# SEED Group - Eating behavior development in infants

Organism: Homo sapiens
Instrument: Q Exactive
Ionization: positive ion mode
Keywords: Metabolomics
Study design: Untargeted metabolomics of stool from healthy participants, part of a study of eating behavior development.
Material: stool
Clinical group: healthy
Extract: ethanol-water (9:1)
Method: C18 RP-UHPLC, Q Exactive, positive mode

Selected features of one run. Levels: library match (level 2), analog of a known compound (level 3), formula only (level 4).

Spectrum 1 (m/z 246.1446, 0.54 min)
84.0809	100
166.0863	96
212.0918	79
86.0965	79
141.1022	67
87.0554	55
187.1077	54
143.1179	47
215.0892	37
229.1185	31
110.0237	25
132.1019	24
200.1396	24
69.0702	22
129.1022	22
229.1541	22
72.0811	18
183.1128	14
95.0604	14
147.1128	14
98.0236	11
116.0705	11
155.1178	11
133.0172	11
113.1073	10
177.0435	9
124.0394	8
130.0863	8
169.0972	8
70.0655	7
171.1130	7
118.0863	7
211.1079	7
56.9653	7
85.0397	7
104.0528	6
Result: Likely formula C10H19N3O4 ([M+H]+, ion C10H20N3O4+). Likely class: Carboxylic acids and derivatives. Confidence 0.98.
Peak formulas, by exact mass: 229.1185 = C10H17N2O4+ (NH3 lost) | 211.1079 = C10H15N2O3+ (H2O + NH3 lost) | 200.1396 = C9H18N3O2+ (CH2O2 lost) | 187.1077 = C8H15N2O3+ (C2H5NO lost) | 183.1128 = C9H15N2O2+ (CH5NO2 lost) | 171.1130 = C8H15N2O2+ (C2H5NO2 lost) | 169.0972 = C8H13N2O2+ (C2H7NO2 lost) | 166.0863 = C9H12NO2+ (CH8N2O2 lost) | 155.1178 = C8H15N2O+ (C2H5NO3 lost) | 147.1128 = C6H15N2O2+ (C4H5NO2 lost) | 143.1179 = C7H15N2O+ | 141.1022 = C7H13N2O+ | 132.1019 = C6H14NO2+ | 130.0863 = C6H12NO2+ | 129.1022 = C6H13N2O+ | 124.0394 = C6H6NO2+ | 118.0863 = C5H12NO2+ | 116.0705 = C5H10NO2+ | 113.1073 = C6H13N2+ | 110.0237 = C5H4NO2+ | 98.0236 = C4H4NO2+ | 95.0604 = C5H7N2+ | 87.0554 = C3H7N2O+ | 86.0965 = C5H12N+ | 85.0397 = C3H5N2O+ | 84.0809 = C5H10N+ | 72.0811 = C4H10N+ | 70.0655 = C4H8N+ | 69.0702 = C5H9+

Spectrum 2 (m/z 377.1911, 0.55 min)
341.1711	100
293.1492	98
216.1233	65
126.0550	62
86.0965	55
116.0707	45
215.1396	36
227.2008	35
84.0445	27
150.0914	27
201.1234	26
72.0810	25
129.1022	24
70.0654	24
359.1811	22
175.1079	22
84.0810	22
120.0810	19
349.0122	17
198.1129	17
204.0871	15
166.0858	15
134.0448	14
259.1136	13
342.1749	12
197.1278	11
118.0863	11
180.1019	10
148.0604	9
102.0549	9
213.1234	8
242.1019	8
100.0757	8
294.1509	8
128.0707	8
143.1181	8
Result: Likely formula C16H28N2O8 ([M+H]+, ion C16H29N2O8+). Confidence 0.71.
Peak formulas, by exact mass: 359.1811 = C16H27N2O7+ (H2O lost) | 341.1711 = C16H25N2O6+ (2 H2O lost) | 293.1492 = C15H21N2O4+ (CH8O4 lost) | 259.1136 = C7H19N2O8+ | 242.1019 = C11H16NO5+ | 227.2008 = C14H27O2+ | 216.1233 = C10H18NO4+ | 215.1396 = C10H19N2O3+ | 213.1234 = C10H17N2O3+ | 204.0871 = C8H14NO5+ | 201.1234 = C9H17N2O3+ | 198.1129 = C10H16NO3+ | 197.1278 = C10H17N2O2+ | 180.1019 = C10H14NO2+ | 175.1079 = C7H15N2O3+ | 166.0858 = C9H12NO2+ | 150.0914 = C9H12NO+ | 148.0604 = C5H10NO4+ | 143.1181 = C7H15N2O+ | 134.0448 = C4H8NO4+ | 129.1022 = C6H13N2O+ | 128.0707 = C6H10NO2+ | 126.0550 = C6H8NO2+ | 120.0810 = C8H10N+ | 118.0863 = C5H12NO2+ | 116.0707 = C5H10NO2+ | 102.0549 = C4H8NO2+ | 100.0757 = C5H10NO+ | 86.0965 = C5H12N+ | 84.0810 = C5H10N+ | 84.0445 = C4H6NO+ | 72.0810 = C4H10N+ | 70.0654 = C4H8N+

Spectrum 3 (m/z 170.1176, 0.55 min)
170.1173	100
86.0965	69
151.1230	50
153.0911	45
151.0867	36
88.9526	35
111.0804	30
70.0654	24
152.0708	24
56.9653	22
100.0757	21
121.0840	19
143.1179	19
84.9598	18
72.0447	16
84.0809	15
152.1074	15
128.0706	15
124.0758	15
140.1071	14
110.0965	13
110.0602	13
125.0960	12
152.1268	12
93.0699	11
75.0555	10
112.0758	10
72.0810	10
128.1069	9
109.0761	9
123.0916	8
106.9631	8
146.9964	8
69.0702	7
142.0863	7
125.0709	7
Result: The ion is C9H16NO2+. Possibly formed in the source. Confidence 0.96.
Peak formulas, by exact mass: 170.1173 = C9H16NO2+ precursor | 153.0911 = C9H13O2+ (NH3 lost) | 152.1074 = C9H14NO+ (H2O lost) | 142.0863 = C7H12NO2+ (C2H4 lost) | 140.1071 = C8H14NO+ (CH2O lost) | 128.1069 = C7H14NO+ (C2H2O lost) | 128.0706 = C6H10NO2+ (C3H6 lost) | 125.0960 = C8H13O+ (CH3NO lost) | 124.0758 = C7H10NO+ (C2H6O lost) | 112.0758 = C6H10NO+ (C3H6O lost) | 111.0804 = C7H11O+ (C2H5NO lost) | 110.0965 = C7H12N+ (C2H4O2 lost) | 110.0602 = C6H8NO+ (C3H8O lost) | 100.0757 = C5H10NO+ (C4H6O lost) | 93.0699 = C7H9+ (C2H7NO2 lost) | 86.0965 = C5H12N+ (C4H4O2 lost) | 84.0809 = C5H10N+ (C4H6O2 lost) | 72.0810 = C4H10N+ (C5H6O2 lost) | 72.0447 = C3H6NO+ (C6H10O lost) | 70.0654 = C4H8N+ | 69.0702 = C5H9+

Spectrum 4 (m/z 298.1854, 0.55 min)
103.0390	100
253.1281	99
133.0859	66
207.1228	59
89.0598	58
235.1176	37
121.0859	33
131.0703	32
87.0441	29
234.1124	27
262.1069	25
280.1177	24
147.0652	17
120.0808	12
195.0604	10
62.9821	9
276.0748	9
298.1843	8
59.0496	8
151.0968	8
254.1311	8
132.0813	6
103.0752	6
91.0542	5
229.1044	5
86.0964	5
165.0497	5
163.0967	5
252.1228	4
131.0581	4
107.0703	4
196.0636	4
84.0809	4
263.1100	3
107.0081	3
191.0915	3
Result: Likely formula C12H24O7 ([M+NH4]+, ion C12H28NO7+). Confidence 0.95.
Peak formulas, by exact mass: 298.1843 = C12H28NO7+ precursor | 253.1281 = C10H21O7+ (C2H7N lost) | 235.1176 = C10H19O6+ (C2H9NO lost) | 207.1228 = C9H19O5+ (C3H9NO2 lost) | 163.0967 = C7H15O4+ | 151.0968 = C6H15O4+ | 147.0652 = C6H11O4+ | 131.0703 = C6H11O3+ | 121.0859 = C5H13O3+ | 107.0703 = C4H11O3+ | 103.0752 = C5H11O2+ | 103.0390 = C4H7O3+ | 91.0542 = C7H7+ | 89.0598 = C4H9O2+ | 87.0441 = C4H7O2+ | 59.0496 = C3H7O+
Candidates for C12H24O7 [M+NH4]+, with the chance of each: 48% CCOC(=O)COCCOCCOCCOCCO | 52% not listed

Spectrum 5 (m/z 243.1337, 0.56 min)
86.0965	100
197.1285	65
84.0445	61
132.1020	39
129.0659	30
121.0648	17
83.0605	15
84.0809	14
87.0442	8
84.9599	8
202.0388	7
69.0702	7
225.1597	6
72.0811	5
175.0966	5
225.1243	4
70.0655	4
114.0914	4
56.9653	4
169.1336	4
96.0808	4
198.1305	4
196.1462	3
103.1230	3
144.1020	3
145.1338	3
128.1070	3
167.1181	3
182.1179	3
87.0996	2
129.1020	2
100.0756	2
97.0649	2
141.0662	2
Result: The ion is C11H19N2O4+. Likely class: Carboxylic acids and derivatives. Confidence 1.00.
Peak formulas, by exact mass: 225.1243 = C11H17N2O3+ (H2O lost) | 197.1285 = C10H17N2O2+ (CH2O2 lost) | 175.0966 = C8H15O4+ (C3H4N2 lost) | 132.1020 = C6H14NO2+ | 129.0659 = C5H9N2O2+ | 121.0648 = C8H9O+ | 114.0914 = C6H12NO+ | 87.0442 = C4H7O2+ | 86.0965 = C5H12N+ | 84.0809 = C5H10N+ | 84.0445 = C4H6NO+ | 83.0605 = C4H7N2+ | 72.0811 = C4H10N+ | 70.0655 = C4H8N+ | 69.0702 = C5H9+

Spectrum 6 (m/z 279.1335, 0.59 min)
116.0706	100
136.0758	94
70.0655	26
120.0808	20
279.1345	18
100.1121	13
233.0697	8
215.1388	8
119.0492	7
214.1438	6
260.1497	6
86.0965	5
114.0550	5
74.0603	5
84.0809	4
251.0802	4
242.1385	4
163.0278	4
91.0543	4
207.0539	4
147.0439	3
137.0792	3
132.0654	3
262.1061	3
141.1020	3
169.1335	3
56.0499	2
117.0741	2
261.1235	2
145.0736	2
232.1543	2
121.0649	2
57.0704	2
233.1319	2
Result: [M+H]+ of C14H18N2O4. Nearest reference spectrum tyrosyl-proline, NC(Cc1ccc(O)cc1)C(=O)N1CCCC1C(=O)O; the fit is partial, so an isomer is as likely. Belongs to Organic acids and derivatives / Carboxylic acids and derivatives.
Peak formulas, by exact mass: 279.1345 = C14H19N2O4+ precursor | 147.0439 = C9H7O2+ | 136.0758 = C8H10NO+ | 121.0649 = C8H9O+ | 120.0808 = C8H10N+ | 119.0492 = C8H7O+ | 116.0706 = C5H10NO2+ | 114.0550 = C5H8NO2+ | 91.0543 = C7H7+ | 86.0965 = C5H12N+ | 84.0809 = C5H10N+ | 70.0655 = C4H8N+

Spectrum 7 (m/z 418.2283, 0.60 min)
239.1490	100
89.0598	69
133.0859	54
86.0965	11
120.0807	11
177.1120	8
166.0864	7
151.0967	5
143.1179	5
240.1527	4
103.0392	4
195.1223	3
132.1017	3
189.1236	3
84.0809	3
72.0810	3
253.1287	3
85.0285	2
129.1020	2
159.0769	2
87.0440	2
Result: Likely formula C16H32O11 ([M+NH4]+, ion C16H36NO11+). Likely class: Organooxygen compounds. Confidence 0.97.
Peak formulas, by exact mass: 239.1490 = C10H23O6+ | 177.1120 = C8H17O4+ | 166.0864 = C9H12NO2+ | 151.0967 = C6H15O4+ | 89.0598 = C4H9O2+
Candidates for C16H32O11 [M+NH4]+, with the chance of each: 20% OCCOCCOCCOCCOCCOC1OC(CO)C(O)C(O)C1O (in silico) | 80% not listed

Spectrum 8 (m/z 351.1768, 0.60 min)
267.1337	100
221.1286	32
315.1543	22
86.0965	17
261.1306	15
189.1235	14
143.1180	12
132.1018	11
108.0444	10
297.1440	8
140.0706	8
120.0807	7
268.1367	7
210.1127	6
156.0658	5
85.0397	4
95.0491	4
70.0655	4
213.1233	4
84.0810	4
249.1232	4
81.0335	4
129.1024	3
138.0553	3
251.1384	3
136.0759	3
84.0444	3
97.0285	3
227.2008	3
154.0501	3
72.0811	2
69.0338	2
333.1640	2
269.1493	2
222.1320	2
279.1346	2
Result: Likely formula C14H26N2O8 ([M+H]+, ion C14H27N2O8+). Likely class: Carboxylic acids and derivatives. Confidence 0.97.
Peak formulas, by exact mass: 315.1543 = C14H23N2O6+ (2 H2O lost) | 297.1440 = C14H21N2O5+ (3 H2O lost) | 267.1337 = C13H19N2O4+ (CH8O4 lost) | 221.1286 = C12H17N2O2+ | 213.1233 = C10H17N2O3+ | 210.1127 = C11H16NO3+ | 189.1235 = C8H17N2O3+ | 156.0658 = C7H10NO3+ | 143.1180 = C7H15N2O+ | 140.0706 = C7H10NO2+ | 132.1018 = C6H14NO2+ | 120.0807 = C8H10N+ | 108.0444 = C6H6NO+ | 95.0491 = C6H7O+ | 86.0965 = C5H12N+ | 85.0397 = C3H5N2O+ | 70.0655 = C4H8N+

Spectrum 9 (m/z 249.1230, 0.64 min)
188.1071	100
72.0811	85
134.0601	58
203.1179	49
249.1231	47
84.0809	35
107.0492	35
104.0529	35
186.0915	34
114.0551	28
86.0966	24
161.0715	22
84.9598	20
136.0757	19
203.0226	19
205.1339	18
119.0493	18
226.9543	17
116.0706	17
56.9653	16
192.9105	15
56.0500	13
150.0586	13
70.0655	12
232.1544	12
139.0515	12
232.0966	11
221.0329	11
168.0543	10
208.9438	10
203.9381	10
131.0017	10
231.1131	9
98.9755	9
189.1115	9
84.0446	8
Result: Best ion formula, uncertain: C13H17N2O3+. Confidence 0.89.
Peak formulas, by exact mass: 249.1231 = C13H17N2O3+ precursor | 232.0966 = C13H14NO3+ (NH3 lost) | 231.1131 = C13H15N2O2+ (H2O lost) | 205.1339 = C12H17N2O+ (CO2 lost) | 203.1179 = C12H15N2O+ (CH2O2 lost) | 188.1071 = C12H14NO+ (CH3NO2 lost) | 186.0915 = C12H12NO+ (CH5NO2 lost) | 161.0715 = C9H9N2O+ (C4H8O2 lost) | 136.0757 = C8H10NO+ | 134.0601 = C8H8NO+ | 119.0493 = C8H7O+ | 116.0706 = C5H10NO2+ | 114.0551 = C5H8NO2+ | 107.0492 = C7H7O+ | 86.0966 = C5H12N+ | 84.0809 = C5H10N+ | 84.0446 = C4H6NO+ | 72.0811 = C4H10N+ | 70.0655 = C4H8N+ | 56.0500 = C3H6N+

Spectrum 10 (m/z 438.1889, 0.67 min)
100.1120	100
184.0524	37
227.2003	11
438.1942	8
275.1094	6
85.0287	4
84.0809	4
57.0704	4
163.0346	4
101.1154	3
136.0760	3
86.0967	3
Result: Not annotated.

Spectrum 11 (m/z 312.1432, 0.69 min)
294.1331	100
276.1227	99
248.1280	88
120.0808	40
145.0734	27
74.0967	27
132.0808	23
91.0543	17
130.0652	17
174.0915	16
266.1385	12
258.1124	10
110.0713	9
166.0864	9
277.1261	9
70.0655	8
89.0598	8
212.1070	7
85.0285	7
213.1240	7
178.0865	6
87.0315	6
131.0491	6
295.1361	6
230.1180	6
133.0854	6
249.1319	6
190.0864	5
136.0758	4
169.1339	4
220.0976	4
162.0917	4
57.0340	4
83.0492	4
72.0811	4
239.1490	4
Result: Likely formula C15H21NO6 ([M+H]+, ion C15H22NO6+). Confidence 0.98.
Peak formulas, by exact mass: 294.1331 = C15H20NO5+ (H2O lost) | 276.1227 = C15H18NO4+ (2 H2O lost) | 266.1385 = C14H20NO4+ (CH2O2 lost) | 258.1124 = C15H16NO3+ (3 H2O lost) | 248.1280 = C14H18NO3+ (CH2O2 + H2O lost) | 230.1180 = C14H16NO2+ (CH6O4 lost) | 220.0976 = C12H14NO3+ (C3H8O3 lost) | 212.1070 = C14H14NO+ | 190.0864 = C11H12NO2+ | 178.0865 = C10H12NO2+ | 174.0915 = C11H12NO+ | 166.0864 = C9H12NO2+ | 162.0917 = C10H12NO+ | 136.0758 = C8H10NO+ | 132.0808 = C9H10N+ | 131.0491 = C9H7O+ | 130.0652 = C9H8N+ | 120.0808 = C8H10N+ | 91.0543 = C7H7+ | 89.0598 = C4H9O2+ | 85.0285 = C4H5O2+ | 83.0492 = C5H7O+ | 74.0967 = C4H12N+ | 72.0811 = C4H10N+ | 70.0655 = C4H8N+ | 57.0340 = C3H5O+
Candidates for C15H21NO6 [M+H]+, with the chance of each: 13% CC1OC(O)(CNC(Cc2ccccc2)C(=O)O)C(O)C1O (in silico) | 87% not listed

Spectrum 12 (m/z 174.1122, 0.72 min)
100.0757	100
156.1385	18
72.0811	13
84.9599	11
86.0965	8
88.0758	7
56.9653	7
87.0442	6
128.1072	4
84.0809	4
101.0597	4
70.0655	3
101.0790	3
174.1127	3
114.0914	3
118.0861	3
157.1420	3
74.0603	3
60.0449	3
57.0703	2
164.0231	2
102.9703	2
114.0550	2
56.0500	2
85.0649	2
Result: Likely formula C8H15NO3 ([M+H]+, ion C8H16NO3+). Confidence 0.98.
Peak formulas, by exact mass: 174.1127 = C8H16NO3+ precursor | 128.1072 = C7H14NO+ (CH2O2 lost) | 100.0757 = C5H10NO+ (C3H6O2 lost) | 88.0758 = C4H10NO+ (C4H6O2 lost) | 87.0442 = C4H7O2+ (C4H9NO lost) | 86.0965 = C5H12N+ (C3H4O3 lost) | 72.0811 = C4H10N+
